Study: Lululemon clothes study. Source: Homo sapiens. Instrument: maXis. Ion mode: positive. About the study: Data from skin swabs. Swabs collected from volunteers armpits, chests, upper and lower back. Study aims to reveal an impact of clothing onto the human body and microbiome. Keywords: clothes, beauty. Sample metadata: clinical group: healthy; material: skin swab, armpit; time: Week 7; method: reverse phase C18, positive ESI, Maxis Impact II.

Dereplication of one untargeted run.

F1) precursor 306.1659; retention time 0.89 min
102.0524 (20), 129.0680 (59), 132.1010 (53, C6H14NO2+), 147.0763 (92, C5H11N2O3+), 175.0730 (100, C6H11N2O4+), 183.1105 (32), 184.0333 (22), 218.9248 (22), 219.1353 (54, C9H19N2O4+ (C3H5NO2 lost)), 220.1412 (20), 228.0913 (24), 275.8896 (20), 288.1555 (28, C12H22N3O5+ (H2O lost)), 306.1688 (55, C12H24N3O6+ (precursor))
Likely formula C12H23N3O6 ([M+H]+, ion C12H24N3O6+). Class: Polypeptides. Confidence 0.93.
Possible structures for C12H23N3O6 [M+H]+ (probability): Ser-Ser-Leu, CC(C)CC(NC(=O)C(CO)NC(=O)C(N)CO)C(=O)O, p=30%; Ser-Ser-Ile, CCC(C)C(NC(=O)C(CO)NC(=O)C(N)CO)C(=O)O, p=11%; other, p=59%

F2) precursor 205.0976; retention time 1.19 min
144.0818 (4, C10H10N+ (CH3NO2 lost)), 146.0609 (18, C9H8NO+ (C2H5NO lost)), 159.0914 (6, C10H11N2+ (CH2O2 lost)), 170.0591 (2, C11H8NO+ (H2O + NH3 lost)), 188.0711 (100, C11H10NO2+ (NH3 lost)), 189.0736 (9), 205.0973 (30, C11H13N2O2+ (precursor))
Neutral formula C11H12N2O2 ([M+H]+); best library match Tryptophan, SMILES NC(Cc1c[nH]c2ccccc12)C(=O)O. The spectrum does not separate it from O=C(O)CNCc1c[nH]c2ccccc12. Compound class: Indoles and derivatives.

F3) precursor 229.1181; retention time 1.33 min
84.0437 (20, C4H6NO+), 84.0693 (13), 85.1023 (16, C6H13+), 95.0808 (11), 115.0953 (20), 118.0876 (85, C5H12NO2+), 155.1207 (11), 159.9673 (17), 169.1218 (10), 183.1123 (91, C9H15N2O2+ (CH2O2 lost)), 185.1424 (9), 211.1101 (28, C10H15N2O3+ (H2O lost)), 211.1366 (15), 229.1191 (100, C10H17N2O4+ (precursor))
Likely formula C10H16N2O4 ([M+H]+, ion C10H17N2O4+). Class: Carboxylic acids and derivatives. Confidence 0.98.
Possible structures for C10H16N2O4 [M+H]+ (probability): Pyroglutamylvaline, CC(C)C(NC(=O)C1CCC(=O)N1)C(=O)O, p=38%; other, p=62%

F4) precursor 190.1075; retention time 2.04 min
118.0865 (10, C5H12NO2+ (C3H4O2 lost)), 144.1035 (100, C7H14NO2+ (CH2O2 lost)), 144.1291 (8), 145.1066 (16), 162.0141 (7), 172.0966 (27, C8H14NO3+ (H2O lost)), 172.1239 (8), 172.9898 (8), 173.0998 (7), 190.1091 (26, C8H16NO4+ (precursor))
Composition C8H16NO4+; not identified further. Class: Carboxylic acids and derivatives. Confidence 1.00.

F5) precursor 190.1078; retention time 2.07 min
113.1193 (18), 118.0887 (35), 144.1038 (100, C7H14NO2+ (CH2O2 lost)), 156.0301 (5), 172.1005 (24), 173.1052 (23), 190.1099 (40)
Composition C8H16NO4+; not identified further. Class: Carboxylic acids and derivatives. Confidence 1.00.

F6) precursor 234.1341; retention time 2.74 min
111.0430 (8, C6H7O2+), 129.0567 (6), 146.0408 (5), 155.0696 (5, C8H11O3+ (C2H9NO2 lost)), 173.0796 (27, C8H13O4+ (C2H7NO lost)), 175.0888 (6), 181.0385 (5), 185.0449 (5), 193.0757 (5), 201.0793 (5), 202.0293 (6), 212.0520 (5), 214.0903 (5), 217.1085 (100, C10H17O5+ (NH3 lost))
Composition C10H20NO5+; not identified further. Confidence 0.96.

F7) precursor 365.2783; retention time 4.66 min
110.0749 (2), 126.0524 (8, C4H9NNaO2+), 127.0550 (2), 238.1547 (2), 240.2321 (10, C15H30NO+), 240.2799 (2), 241.2326 (2), 262.2127 (12, C15H29NNaO+), 263.2185 (6), 307.2722 (23), 308.2758 (3), 309.2774 (2), 321.2846 (2, C18H38N2NaO+ (CO2 lost)), 365.2775 (100, C19H38N2NaO3+ (precursor))
Lauramidopropyl betaine, CCCCCCCCCCCC(=O)NCCC[N+](C)(C)CC(=O)[O-] or a close isomer (C19H38N2O3, [M+Na]+). Class: Carboxylic acids and derivatives. Confidence 0.92.
Possible structures for C19H38N2O3 [M+Na]+ (probability): Lauramidopropyl betaine, CCCCCCCCCCCC(=O)NCCC[N+](C)(C)CC(=O)[O-], p=92%; other, p=8%

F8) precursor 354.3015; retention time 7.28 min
90.0540 (100, C3H8NO2+), 149.1375 (21), 175.1468 (14, C13H19+), 265.2535 (21, C18H33O+ (C3H7NO2 lost)), 331.3014 (14), 333.3017 (20), 354.3001 (67, C21H40NO3+ (precursor))
Likely formula C21H39NO3 ([M+H]+, ion C21H40NO3+). Class: Carboxylic acids and derivatives. Confidence 0.94.
